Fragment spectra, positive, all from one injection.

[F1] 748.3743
peak 244.1476 / 100
peak 748.3730 / 58 C38H48F2N9O5+ precursor
peak 488.2828 / 32
peak 217.1132 / 25 C13H14FN2+
peak 261.0736 / 25
peak 233.0763 / 14
peak 245.1505 / 14
peak 245.1106 / 14
peak 226.1355 / 12
peak 358.1333 / 10
peak 489.2851 / 10
peak 147.0851 / 8
peak 391.2254 / 8
peak 730.3619 / 7 C38H46F2N9O4+ (loss of H2O)
peak 129.0722 / 7
peak 470.2191 / 6
peak 185.0686 / 6
peak 640.2939 / 5 C36H39FN5O5+
Which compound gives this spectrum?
Level 4: C38H47F2N9O5 | [M+H]+. Elutes at 2.6 min.

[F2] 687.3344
peak 229.1354 / 100
peak 217.0616 / 22 C11H9N2O3+
peak 685.3689 / 20
peak 440.2441 / 19
peak 212.0822 / 18
peak 534.2171 / 16
peak 230.1385 / 13
peak 428.2070 / 11 C25H26N5O2+
peak 288.1041 / 8
peak 167.0562 / 8 C6H7N4O2+
peak 70.0254 / 8
peak 309.1325 / 6
peak 647.3038 / 6 C32H37F2N10O3+ (loss of C3H4)
peak 441.2462 / 5
peak 189.0641 / 5
peak 183.1253 / 5 C5H16FN4O2+
peak 516.2068 / 5
peak 120.0496 / 5
What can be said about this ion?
Formula only (level 4): C35H40F2N10O3, [M+H]+. Elutes at 3.2 min.

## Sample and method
Organism: Paenibacillus
MS platform: impact HD
This injection: medium: BHI; material: bacterial culture extract; time: 48 h; treatment: no additive
Title: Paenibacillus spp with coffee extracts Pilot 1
